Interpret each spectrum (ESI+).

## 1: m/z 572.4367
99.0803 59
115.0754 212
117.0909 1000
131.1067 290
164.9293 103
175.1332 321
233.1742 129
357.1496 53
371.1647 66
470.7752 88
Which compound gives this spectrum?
Likely formula C28H58O10 ([M+NH4]+, ion C28H62NO10+). Estimated probability 0.94. RT 260 s.
Structure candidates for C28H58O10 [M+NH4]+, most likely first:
COCC(C)OCC(C)OCC(C)OCC(C)OCC(C)OCC(C)OCC(C)OCC(C)OCC(C)O (41%)
COC(C)COC(C)COC(C)COC(C)COC(C)COC(C)COC(C)COC(C)COC(C)CO (28%)
other (31%)
Fragment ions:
m/z 99.0803 C6H11O+
m/z 115.0754 C6H11O2+
m/z 117.0909 C6H13O2+
m/z 131.1067 C7H15O2+
m/z 175.1332 C9H19O3+
m/z 233.1742 C12H25O4+

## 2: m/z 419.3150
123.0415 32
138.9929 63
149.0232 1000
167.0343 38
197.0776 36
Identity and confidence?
Composition C26H43O4+; not identified further. Estimated probability 0.91. RT 800 s.
Structure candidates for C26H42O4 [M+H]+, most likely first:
Diisononyl phthalate, CC(C)CCCCCCOC(=O)c1ccccc1C(=O)OCCCCCCC(C)C (11%)
Dinonyl phthalate, CCCCCCCCCOC(=O)c1ccccc1C(=O)OCCCCCCCCC (6%)
Octyl decyl phthalate, CCCCCCCCCCOC(=O)c1ccccc1C(=O)OCCCCCCCC (5%)
1-O-heptyl 2-O-(9-methyldecyl) benzene-1,2-dicarboxylate, CCCCCCCOC(=O)c1ccccc1C(=O)OCCCCCCCCC(C)C (3%)
other (75%)
Fragment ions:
m/z 149.0232 C8H5O3+

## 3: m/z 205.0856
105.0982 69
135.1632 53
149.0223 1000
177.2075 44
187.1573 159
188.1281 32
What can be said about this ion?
Composition C12H13O3+; not identified further. Estimated probability 0.97. RT 861 s.
Fragment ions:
m/z 149.0223 C8H5O3+

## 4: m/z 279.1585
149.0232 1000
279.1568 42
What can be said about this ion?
Likely formula C16H22O4 ([M+H]+, ion C16H23O4+). Likely class: Benzene and substituted derivatives. Estimated probability 0.95. RT 1885 s.
Structure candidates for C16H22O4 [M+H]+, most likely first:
Octyl hydrogen phthalate, CCCCCCCCOC(=O)c1ccccc1C(=O)O (19%)
Dibutyl phthalate, CCCCOC(=O)c1ccccc1C(=O)OCCCC (7%)
Diisobutyl phthalate, CC(C)COC(=O)c1ccccc1C(=O)OCC(C)C (6%)
other (68%)
Fragment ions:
m/z 149.0232 C8H5O3+
m/z 279.1568 precursor

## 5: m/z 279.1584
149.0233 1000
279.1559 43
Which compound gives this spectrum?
Likely formula C16H22O4 ([M+H]+, ion C16H23O4+). Estimated probability 0.95. RT 1950 s.
Structure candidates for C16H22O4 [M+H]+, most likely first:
Octyl hydrogen phthalate, CCCCCCCCOC(=O)c1ccccc1C(=O)O (23%)
Diisobutyl phthalate, CC(C)COC(=O)c1ccccc1C(=O)OCC(C)C (6%)
Dibutyl phthalate, CCCCOC(=O)c1ccccc1C(=O)OCCCC (6%)
other (65%)
Fragment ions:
m/z 149.0233 C8H5O3+
m/z 279.1559 precursor

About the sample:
Mass spectrometer: LTQ Velos ETD
Study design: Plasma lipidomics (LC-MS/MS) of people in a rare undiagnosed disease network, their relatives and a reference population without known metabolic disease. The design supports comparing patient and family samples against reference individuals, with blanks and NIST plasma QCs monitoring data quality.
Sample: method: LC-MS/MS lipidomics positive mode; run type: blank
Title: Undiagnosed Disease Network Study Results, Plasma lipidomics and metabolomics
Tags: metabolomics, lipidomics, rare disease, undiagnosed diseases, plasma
